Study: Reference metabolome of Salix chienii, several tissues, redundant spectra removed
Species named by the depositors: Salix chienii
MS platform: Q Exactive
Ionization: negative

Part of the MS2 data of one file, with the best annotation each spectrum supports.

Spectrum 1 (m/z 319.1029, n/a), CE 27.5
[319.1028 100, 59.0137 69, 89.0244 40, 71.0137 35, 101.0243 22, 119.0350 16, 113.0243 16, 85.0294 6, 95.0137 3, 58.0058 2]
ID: Ion C13H19O9-, likely [M-H]- of C13H20O9; structure open.
Assigned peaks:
  59.0137: C2H3O2-
  71.0137: C3H3O2-
  85.0294: C4H5O2-
  89.0244: C3H5O3-
  95.0137: C5H3O2-
  101.0243: C4H5O3-
  113.0243: C5H5O3-
  119.0350: C4H7O4-
  319.1028: C13H19O9- (precursor)

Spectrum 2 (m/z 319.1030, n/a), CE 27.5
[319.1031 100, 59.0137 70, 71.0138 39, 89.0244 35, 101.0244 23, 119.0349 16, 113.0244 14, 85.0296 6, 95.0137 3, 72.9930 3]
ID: The ion is C13H19O9-.
Assigned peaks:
  59.0137: C2H3O2-
  71.0138: C3H3O2-
  85.0296: C4H5O2-
  89.0244: C3H5O3-
  95.0137: C5H3O2-
  101.0244: C4H5O3-
  113.0244: C5H5O3-
  119.0349: C4H7O4-
  319.1031: C13H19O9- (precursor)

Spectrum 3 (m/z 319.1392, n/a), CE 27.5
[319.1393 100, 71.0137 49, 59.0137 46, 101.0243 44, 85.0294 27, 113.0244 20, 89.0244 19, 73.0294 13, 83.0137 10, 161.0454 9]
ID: Ion C14H23O8-, likely [M-H]- of C14H24O8; structure open.
Assigned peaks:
  59.0137: C2H3O2-
  71.0137: C3H3O2-
  73.0294: C3H5O2-
  83.0137: C4H3O2-
  85.0294: C4H5O2-
  89.0244: C3H5O3-
  101.0243: C4H5O3-
  113.0244: C5H5O3-
  161.0454: C6H9O5-
  319.1393: C14H23O8- (precursor)

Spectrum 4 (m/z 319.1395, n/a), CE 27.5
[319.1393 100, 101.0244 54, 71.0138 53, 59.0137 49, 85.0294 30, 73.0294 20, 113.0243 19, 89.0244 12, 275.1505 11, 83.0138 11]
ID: The ion is C14H23O8-.
Assigned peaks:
  59.0137: C2H3O2-
  71.0138: C3H3O2-
  73.0294: C3H5O2-
  83.0138: C4H3O2-
  85.0294: C4H5O2-
  89.0244: C3H5O3-
  101.0244: C4H5O3-
  113.0243: C5H5O3-
  275.1505: C13H23O6- (CO2 lost)
  319.1393: C14H23O8- (precursor)

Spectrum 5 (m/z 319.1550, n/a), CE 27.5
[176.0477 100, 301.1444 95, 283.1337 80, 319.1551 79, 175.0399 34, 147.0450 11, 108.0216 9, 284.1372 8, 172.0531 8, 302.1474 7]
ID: Ion C18H23O5-, likely [M-H]- of C18H24O5; structure open.
Assigned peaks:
  147.0450: C9H7O2-
  175.0399: C10H7O3-
  176.0477: C10H8O3-•
  283.1337: C18H19O3- (2 H2O lost)
  301.1444: C18H21O4- (H2O lost)
  319.1551: C18H23O5- (precursor)

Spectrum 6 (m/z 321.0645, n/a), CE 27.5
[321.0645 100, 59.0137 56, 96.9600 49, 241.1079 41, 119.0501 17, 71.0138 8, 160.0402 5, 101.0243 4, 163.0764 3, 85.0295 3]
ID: The ion is C12H17O8S-.
Assigned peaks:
  59.0137: C2H3O2-
  71.0138: C3H3O2-
  85.0295: C4H5O2-
  96.9600: HO4S-
  101.0243: C4H5O3-
  119.0501: C8H7O-
  163.0764: C10H11O2-
  241.1079: C12H17O5- (SO3 lost)
  321.0645: C12H17O8S- (precursor)

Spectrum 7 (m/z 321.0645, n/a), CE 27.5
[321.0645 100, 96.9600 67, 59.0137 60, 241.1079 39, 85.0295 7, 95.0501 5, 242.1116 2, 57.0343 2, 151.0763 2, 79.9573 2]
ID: The ion is C12H17O8S-.
Assigned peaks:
  59.0137: C2H3O2-
  85.0295: C4H5O2-
  95.0501: C6H7O-
  96.9600: HO4S-
  241.1079: C12H17O5- (SO3 lost)
  321.0645: C12H17O8S- (precursor)

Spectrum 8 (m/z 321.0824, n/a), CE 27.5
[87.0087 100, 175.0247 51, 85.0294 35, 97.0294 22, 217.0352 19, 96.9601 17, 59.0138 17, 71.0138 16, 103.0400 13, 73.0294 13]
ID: Ion C12H17O10-, likely [M-H]- of C12H18O10; structure open.
Assigned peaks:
  59.0138: C2H3O2-
  71.0138: C3H3O2-
  73.0294: C3H5O2-
  85.0294: C4H5O2-
  87.0087: C3H3O3-
  97.0294: C5H5O2-
  103.0400: C4H7O3-
  175.0247: C6H7O6-
  217.0352: C8H9O7-
Chance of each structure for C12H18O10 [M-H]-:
  18% Lepidimoic acid, CC1OC(O)C(OC2OC(C(=O)O)=CC(O)C2O)C(O)C1O
  6% CC(O)C(O)C(O)C(C=O)OC1OC(C(=O)O)=CC(O)C1O
  6% CC(O)C1OC(O)C(OC2OC(C(=O)O)=CC(O)C2O)C1O
  3% O=C1OC(C(O)CO)C(O)=C1OC1OC(CO)C(O)CC1O
  67% none of these

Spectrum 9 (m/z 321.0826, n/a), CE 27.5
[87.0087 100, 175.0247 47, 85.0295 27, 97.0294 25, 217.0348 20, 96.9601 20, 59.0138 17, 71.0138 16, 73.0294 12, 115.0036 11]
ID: Ion C12H17O10-, likely [M-H]- of C12H18O10; structure open.
Assigned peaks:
  59.0138: C2H3O2-
  71.0138: C3H3O2-
  73.0294: C3H5O2-
  85.0295: C4H5O2-
  87.0087: C3H3O3-
  97.0294: C5H5O2-
  115.0036: C4H3O4-
  175.0247: C6H7O6-
  217.0348: C8H9O7-
Chance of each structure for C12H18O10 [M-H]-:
  18% Lepidimoic acid, CC1OC(O)C(OC2OC(C(=O)O)=CC(O)C2O)C(O)C1O
  6% CC(O)C(O)C(O)C(C=O)OC1OC(C(=O)O)=CC(O)C1O
  6% CC(O)C1OC(O)C(OC2OC(C(=O)O)=CC(O)C2O)C1O
  3% O=C1OC(C(O)CO)C(O)=C1OC1OC(CO)C(O)CC1O
  67% none of these

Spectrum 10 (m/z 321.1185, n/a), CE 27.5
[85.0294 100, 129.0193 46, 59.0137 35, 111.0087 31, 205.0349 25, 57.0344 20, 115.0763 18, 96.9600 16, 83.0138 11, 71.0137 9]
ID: The ion is C13H21O9-.
Assigned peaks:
  57.0344: C3H5O-
  59.0137: C2H3O2-
  71.0137: C3H3O2-
  83.0138: C4H3O2-
  85.0294: C4H5O2-
  111.0087: C5H3O3-
  115.0763: C6H11O2-
  129.0193: C5H5O4-
  205.0349: C7H9O7-

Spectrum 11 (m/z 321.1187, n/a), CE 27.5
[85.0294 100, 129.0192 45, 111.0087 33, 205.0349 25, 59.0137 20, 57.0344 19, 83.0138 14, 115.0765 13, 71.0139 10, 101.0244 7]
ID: The ion is C13H21O9-.
Assigned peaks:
  57.0344: C3H5O-
  59.0137: C2H3O2-
  71.0139: C3H3O2-
  83.0138: C4H3O2-
  85.0294: C4H5O2-
  101.0244: C4H5O3-
  111.0087: C5H3O3-
  115.0765: C6H11O2-
  129.0192: C5H5O4-
  205.0349: C7H9O7-

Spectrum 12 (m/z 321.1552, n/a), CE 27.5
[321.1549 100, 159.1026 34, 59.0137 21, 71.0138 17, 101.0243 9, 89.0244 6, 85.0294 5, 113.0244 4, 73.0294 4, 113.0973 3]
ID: The ion is C14H25O8-. Class: Fatty Acyls.
Assigned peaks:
  59.0137: C2H3O2-
  71.0138: C3H3O2-
  73.0294: C3H5O2-
  85.0294: C4H5O2-
  89.0244: C3H5O3-
  101.0243: C4H5O3-
  113.0244: C5H5O3-
  113.0973: C7H13O-
  159.1026: C8H15O3-
  321.1549: C14H25O8- (precursor)

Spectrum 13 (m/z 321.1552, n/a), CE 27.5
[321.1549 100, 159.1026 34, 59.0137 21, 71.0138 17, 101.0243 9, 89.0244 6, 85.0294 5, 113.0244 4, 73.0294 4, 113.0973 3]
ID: The ion is C14H25O8-. Class: Fatty Acyls.
Assigned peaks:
  59.0137: C2H3O2-
  71.0138: C3H3O2-
  73.0294: C3H5O2-
  85.0294: C4H5O2-
  89.0244: C3H5O3-
  101.0243: C4H5O3-
  113.0244: C5H5O3-
  113.0973: C7H13O-
  159.1026: C8H15O3-
  321.1549: C14H25O8- (precursor)

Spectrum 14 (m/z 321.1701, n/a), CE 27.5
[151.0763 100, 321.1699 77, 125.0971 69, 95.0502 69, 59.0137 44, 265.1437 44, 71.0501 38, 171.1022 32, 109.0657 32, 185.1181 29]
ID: Ion C18H25O5-, likely [M-H]- of C18H26O5; structure open.
Assigned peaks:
  59.0137: C2H3O2-
  71.0501: C4H7O-
  95.0502: C6H7O-
  109.0657: C7H9O-
  125.0971: C8H13O-
  151.0763: C9H11O2-
  171.1022: C9H15O3-
  185.1181: C10H17O3-
  321.1699: C18H25O5- (precursor)

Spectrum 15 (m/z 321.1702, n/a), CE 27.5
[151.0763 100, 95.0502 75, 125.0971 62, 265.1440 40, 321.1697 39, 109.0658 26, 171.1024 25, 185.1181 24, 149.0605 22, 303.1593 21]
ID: Ion C18H25O5-, likely [M-H]- of C18H26O5; structure open.
Assigned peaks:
  95.0502: C6H7O-
  109.0658: C7H9O-
  125.0971: C8H13O-
  149.0605: C9H9O2-
  151.0763: C9H11O2-
  171.1024: C9H15O3-
  185.1181: C10H17O3-
  265.1440: C15H21O4- (C3H4O lost)
  321.1697: C18H25O5- (precursor)

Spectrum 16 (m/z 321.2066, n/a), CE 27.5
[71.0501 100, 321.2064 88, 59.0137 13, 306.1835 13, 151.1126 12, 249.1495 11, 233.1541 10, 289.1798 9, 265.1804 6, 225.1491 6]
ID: Ion C19H29O4-, likely [M-H]- of C19H30O4; structure open.
Assigned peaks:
  59.0137: C2H3O2-
  71.0501: C4H7O-
  151.1126: C10H15O-
  225.1491: C13H21O3- (C6H8O lost)
  233.1541: C15H21O2- (C4H8O2 lost)
  249.1495: C15H21O3- (C4H8O lost)
  265.1804: C16H25O3- (C3H4O lost)
  306.1835: C18H26O4-•
  321.2064: C19H29O4- (precursor)

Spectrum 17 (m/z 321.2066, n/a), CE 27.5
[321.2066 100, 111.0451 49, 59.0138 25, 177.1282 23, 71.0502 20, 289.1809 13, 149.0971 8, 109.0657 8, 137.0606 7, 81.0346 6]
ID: Ion C19H29O4-, likely [M-H]- of C19H30O4; structure open.
Assigned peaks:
  59.0138: C2H3O2-
  71.0502: C4H7O-
  81.0346: C5H5O-
  109.0657: C7H9O-
  111.0451: C6H7O2-
  137.0606: C8H9O2-
  149.0971: C10H13O-
  177.1282: C12H17O-
  289.1809: C18H25O3- (CH4O lost)
  321.2066: C19H29O4- (precursor)

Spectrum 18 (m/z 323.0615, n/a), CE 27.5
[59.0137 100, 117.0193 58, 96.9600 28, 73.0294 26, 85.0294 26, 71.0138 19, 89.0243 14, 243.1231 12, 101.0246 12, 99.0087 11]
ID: Ion C11H15O11-, likely [M-H]- of C11H16O11; structure open.
Assigned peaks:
  59.0137: C2H3O2-
  71.0138: C3H3O2-
  73.0294: C3H5O2-
  85.0294: C4H5O2-
  89.0243: C3H5O3-
  99.0087: C4H3O3-
  101.0246: C4H5O3-
  117.0193: C4H5O4-

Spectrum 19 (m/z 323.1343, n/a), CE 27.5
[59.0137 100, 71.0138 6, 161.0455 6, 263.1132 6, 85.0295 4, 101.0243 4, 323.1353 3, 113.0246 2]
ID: The ion is C13H23O9-.
Assigned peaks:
  59.0137: C2H3O2-
  71.0138: C3H3O2-
  161.0455: C6H9O5-
  263.1132: C11H19O7- (C2H4O2 lost)
  323.1353: C13H23O9- (precursor)

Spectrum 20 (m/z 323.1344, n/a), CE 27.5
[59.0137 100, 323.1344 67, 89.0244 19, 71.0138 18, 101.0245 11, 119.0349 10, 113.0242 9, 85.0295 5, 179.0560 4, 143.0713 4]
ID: Ion C13H23O9-, likely [M-H]- of C13H24O9; structure open.
Assigned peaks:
  59.0137: C2H3O2-
  71.0138: C3H3O2-
  85.0295: C4H5O2-
  89.0244: C3H5O3-
  101.0245: C4H5O3-
  113.0242: C5H5O3-
  119.0349: C4H7O4-
  179.0560: C6H11O6-
  323.1344: C13H23O9- (precursor)

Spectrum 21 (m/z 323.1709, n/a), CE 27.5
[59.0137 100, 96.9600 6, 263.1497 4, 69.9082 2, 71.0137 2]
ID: The ion is C14H27O8-.
Assigned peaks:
  59.0137: C2H3O2-

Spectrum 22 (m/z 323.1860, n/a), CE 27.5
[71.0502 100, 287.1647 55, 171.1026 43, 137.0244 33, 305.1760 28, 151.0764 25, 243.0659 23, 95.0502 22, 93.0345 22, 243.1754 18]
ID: Ion C18H27O5-, likely [M-H]- of C18H28O5; structure open. Class: Fatty Acyls.
Assigned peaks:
  71.0502: C4H7O-
  93.0345: C6H5O-
  95.0502: C6H7O-
  137.0244: C7H5O3-
  151.0764: C9H11O2-
  171.1026: C9H15O3-
  243.1754: C17H23O- (CH4O4 lost)
  287.1647: C18H23O3- (2 H2O lost)
  305.1760: C18H25O4- (H2O lost)
Chance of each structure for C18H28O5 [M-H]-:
  11% CCC(=O)C=CC1C(O)CC(=O)C1CCCCCCCC(=O)O (in silico)
  89% none of these

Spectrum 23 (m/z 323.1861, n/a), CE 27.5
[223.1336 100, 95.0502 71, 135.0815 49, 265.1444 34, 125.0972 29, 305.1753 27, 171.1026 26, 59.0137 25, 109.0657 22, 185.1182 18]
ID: Ion C18H27O5-, likely [M-H]- of C18H28O5; structure open.
Assigned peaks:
  59.0137: C2H3O2-
  95.0502: C6H7O-
  109.0657: C7H9O-
  125.0972: C8H13O-
  135.0815: C9H11O-
  171.1026: C9H15O3-
  185.1182: C10H17O3-
  223.1336: C13H19O3-
  265.1444: C15H21O4- (C3H6O lost)
  305.1753: C18H25O4- (H2O lost)

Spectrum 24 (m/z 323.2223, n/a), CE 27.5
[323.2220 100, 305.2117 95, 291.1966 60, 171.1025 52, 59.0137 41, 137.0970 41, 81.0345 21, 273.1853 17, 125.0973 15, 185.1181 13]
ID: Ion C19H31O4-, likely [M-H]- of C19H32O4; structure open. Class: Fatty Acyls.
Assigned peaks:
  59.0137: C2H3O2-
  81.0345: C5H5O-
  125.0973: C8H13O-
  137.0970: C9H13O-
  171.1025: C9H15O3-
  185.1181: C10H17O3-
  273.1853: C18H25O2- (CH6O2 lost)
  291.1966: C18H27O3- (CH4O lost)
  305.2117: C19H29O3- (H2O lost)
  323.2220: C19H31O4- (precursor)

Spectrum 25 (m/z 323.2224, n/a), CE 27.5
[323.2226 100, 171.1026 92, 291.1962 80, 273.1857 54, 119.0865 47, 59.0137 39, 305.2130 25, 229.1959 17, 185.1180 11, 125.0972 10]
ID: Ion C19H31O4-, likely [M-H]- of C19H32O4; structure open. Class: Fatty Acyls.
Assigned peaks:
  59.0137: C2H3O2-
  119.0865: C9H11-
  125.0972: C8H13O-
  171.1026: C9H15O3-
  185.1180: C10H17O3-
  229.1959: C17H25- (C2H6O4 lost)
  273.1857: C18H25O2- (CH6O2 lost)
  291.1962: C18H27O3- (CH4O lost)
  305.2130: C19H29O3- (H2O lost)
  323.2226: C19H31O4- (precursor)
Chance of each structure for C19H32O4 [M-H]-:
  6% 9-methoxy-10-oxooctadeca-12,15-dienoic acid, CCC=CCC=CCC(=O)C(CCCCCCCC(=O)O)OC
  5% CCC(C=CC=CC=CC(O)CCCCCCCC(=O)O)OC (in silico)
  89% none of these

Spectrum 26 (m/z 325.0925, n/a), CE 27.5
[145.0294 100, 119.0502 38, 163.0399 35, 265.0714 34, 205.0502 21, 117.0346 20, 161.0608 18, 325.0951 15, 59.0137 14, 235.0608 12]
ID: The ion is C15H17O8-. Class: Cinnamic acids and derivatives.
Assigned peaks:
  59.0137: C2H3O2-
  117.0346: C8H5O-
  119.0502: C8H7O-
  145.0294: C9H5O2-
  161.0608: C10H9O2-
  163.0399: C9H7O3-
  205.0502: C11H9O4-
  235.0608: C12H11O5- (C3H6O3 lost)
  265.0714: C13H13O6- (C2H4O2 lost)
  325.0951: C15H17O8- (precursor)

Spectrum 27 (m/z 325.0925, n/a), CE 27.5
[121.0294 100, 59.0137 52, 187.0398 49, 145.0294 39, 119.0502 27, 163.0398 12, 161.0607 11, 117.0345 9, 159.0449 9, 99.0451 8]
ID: Ion C15H17O8-, likely [M-H]- of C15H18O8; structure open.
Assigned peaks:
  59.0137: C2H3O2-
  99.0451: C5H7O2-
  117.0345: C8H5O-
  119.0502: C8H7O-
  121.0294: C7H5O2-
  145.0294: C9H5O2-
  159.0449: C10H7O2-
  161.0607: C10H9O2-
  163.0398: C9H7O3-
  187.0398: C11H7O3-

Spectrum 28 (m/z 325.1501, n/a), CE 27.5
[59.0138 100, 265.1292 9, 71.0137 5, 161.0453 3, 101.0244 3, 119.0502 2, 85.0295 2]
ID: The ion is C13H25O9-.
Assigned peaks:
  59.0138: C2H3O2-
  71.0137: C3H3O2-
  265.1292: C11H21O7- (C2H4O2 lost)

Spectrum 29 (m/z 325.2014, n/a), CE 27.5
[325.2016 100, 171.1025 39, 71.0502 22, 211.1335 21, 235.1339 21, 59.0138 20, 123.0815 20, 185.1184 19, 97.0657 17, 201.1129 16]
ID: Ion C18H29O5-, likely [M-H]- of C18H30O5; structure open.
Assigned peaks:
  59.0138: C2H3O2-
  71.0502: C4H7O-
  97.0657: C6H9O-
  123.0815: C8H11O-
  171.1025: C9H15O3-
  185.1184: C10H17O3-
  201.1129: C10H17O4-
  211.1335: C12H19O3-
  235.1339: C14H19O3- (C4H10O2 lost)
  325.2016: C18H29O5- (precursor)

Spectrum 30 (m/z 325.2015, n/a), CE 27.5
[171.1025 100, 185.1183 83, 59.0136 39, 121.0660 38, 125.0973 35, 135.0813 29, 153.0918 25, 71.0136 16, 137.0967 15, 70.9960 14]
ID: The ion is C18H29O5-.
Assigned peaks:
  59.0136: C2H3O2-
  71.0136: C3H3O2-
  121.0660: C8H9O-
  125.0973: C8H13O-
  135.0813: C9H11O-
  137.0967: C9H13O-
  153.0918: C9H13O2-
  171.1025: C9H15O3-
  185.1183: C10H17O3-

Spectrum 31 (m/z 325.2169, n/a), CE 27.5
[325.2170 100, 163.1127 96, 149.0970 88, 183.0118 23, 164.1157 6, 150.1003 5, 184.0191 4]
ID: Ion C22H29O2-, likely [M-H]- of C22H30O2; structure open.
Assigned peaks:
  149.0970: C10H13O-
  163.1127: C11H15O-
  325.2170: C22H29O2- (precursor)
Chance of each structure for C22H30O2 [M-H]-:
  19% Cc1cc(Cc2cc(C)cc(C(C)(C)C)c2O)c(O)c(C(C)C)c1
  5% Cc1cc(Cc2cccc(C(C)(C)C)c2O)c(O)c(C(C)(C)C)c1
  4% Cc1cc(Cc2cc(C(C)(C)C)ccc2O)c(O)c(C(C)(C)C)c1
  3% Cc1cc(O)c(C(C)C)cc1Cc1cc(C(C)(C)C)c(O)cc1C
  3% Cc1cc(C(C)(C)C)cc(Cc2cc(C(C)(C)C)ccc2O)c1O (in silico)
  66% none of these

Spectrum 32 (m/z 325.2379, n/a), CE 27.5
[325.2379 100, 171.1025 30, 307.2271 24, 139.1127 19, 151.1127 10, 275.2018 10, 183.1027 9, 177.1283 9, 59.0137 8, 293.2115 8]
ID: The ion is C19H33O4-. Class: Fatty Acyls.
Assigned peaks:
  59.0137: C2H3O2-
  139.1127: C9H15O-
  151.1127: C10H15O-
  171.1025: C9H15O3-
  177.1283: C12H17O-
  183.1027: C10H15O3-
  275.2018: C18H27O2- (CH6O2 lost)
  293.2115: C18H29O3- (CH4O lost)
  307.2271: C19H31O3- (H2O lost)
  325.2379: C19H33O4- (precursor)

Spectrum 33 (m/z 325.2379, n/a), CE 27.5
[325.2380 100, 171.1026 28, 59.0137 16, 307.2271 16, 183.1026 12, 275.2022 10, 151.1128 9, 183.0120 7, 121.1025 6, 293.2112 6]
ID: The ion is C19H33O4-. Class: Fatty Acyls.
Assigned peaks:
  59.0137: C2H3O2-
  121.1025: C9H13-
  151.1128: C10H15O-
  171.1026: C9H15O3-
  183.1026: C10H15O3-
  275.2022: C18H27O2- (CH6O2 lost)
  307.2271: C19H31O3- (H2O lost)
  325.2380: C19H33O4- (precursor)

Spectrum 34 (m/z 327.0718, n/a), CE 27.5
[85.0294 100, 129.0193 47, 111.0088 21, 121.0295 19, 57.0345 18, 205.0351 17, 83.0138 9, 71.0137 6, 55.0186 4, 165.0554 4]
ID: Ion C14H15O9-, likely [M-H]- of C14H16O9; structure open.
Assigned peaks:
  55.0186: C3H3O-
  57.0345: C3H5O-
  71.0137: C3H3O2-
  83.0138: C4H3O2-
  85.0294: C4H5O2-
  111.0088: C5H3O3-
  121.0295: C7H5O2-
  129.0193: C5H5O4-
  165.0554: C9H9O3-
  205.0351: C7H9O7-

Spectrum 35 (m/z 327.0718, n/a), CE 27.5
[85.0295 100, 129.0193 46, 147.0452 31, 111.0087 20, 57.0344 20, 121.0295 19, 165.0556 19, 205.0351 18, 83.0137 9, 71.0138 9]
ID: Ion C14H15O9-, likely [M-H]- of C14H16O9; structure open.
Assigned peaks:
  57.0344: C3H5O-
  71.0138: C3H3O2-
  83.0137: C4H3O2-
  85.0295: C4H5O2-
  111.0087: C5H3O3-
  121.0295: C7H5O2-
  129.0193: C5H5O4-
  147.0452: C9H7O2-
  165.0556: C9H9O3-
  205.0351: C7H9O7-

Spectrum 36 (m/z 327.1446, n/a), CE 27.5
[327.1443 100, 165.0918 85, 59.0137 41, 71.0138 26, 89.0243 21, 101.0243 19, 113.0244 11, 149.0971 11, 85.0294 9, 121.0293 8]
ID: Ion C16H23O7-, likely [M-H]- of C16H24O7; structure open. Class: Fatty Acyls.
Assigned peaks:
  59.0137: C2H3O2-
  71.0138: C3H3O2-
  85.0294: C4H5O2-
  89.0243: C3H5O3-
  101.0243: C4H5O3-
  113.0244: C5H5O3-
  121.0293: C7H5O2-
  149.0971: C10H13O-
  165.0918: C10H13O2-
  327.1443: C16H23O7- (precursor)
Chance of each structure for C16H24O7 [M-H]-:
  48% Rhododendrin, CC(CCc1ccc(O)cc1)OC1OC(CO)C(O)C(O)C1O
  52% none of these

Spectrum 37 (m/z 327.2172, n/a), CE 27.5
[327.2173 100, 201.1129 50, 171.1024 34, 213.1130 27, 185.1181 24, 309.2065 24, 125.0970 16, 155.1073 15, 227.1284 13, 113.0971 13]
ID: Ion C18H31O5-, likely [M-H]- of C18H32O5; structure open.
Assigned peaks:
  113.0971: C7H13O-
  125.0970: C8H13O-
  155.1073: C9H15O2-
  171.1024: C9H15O3-
  185.1181: C10H17O3-
  201.1129: C10H17O4-
  213.1130: C11H17O4-
  227.1284: C12H19O4-
  309.2065: C18H29O4- (H2O lost)
  327.2173: C18H31O5- (precursor)

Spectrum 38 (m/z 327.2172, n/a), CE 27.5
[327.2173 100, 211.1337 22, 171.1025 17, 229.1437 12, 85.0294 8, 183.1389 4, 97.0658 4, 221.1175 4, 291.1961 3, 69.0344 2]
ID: Lipid FA 18:2;O3 (C18H32O5, [M-H]-), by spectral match. (fatty acid).
Assigned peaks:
  85.0294: C4H5O2-
  97.0658: C6H9O-
  171.1025: C9H15O3-
  183.1389: C11H19O2-
  211.1337: C12H19O3-
  291.1961: C18H27O3- (2 H2O lost)
  327.2173: C18H31O5- (precursor)
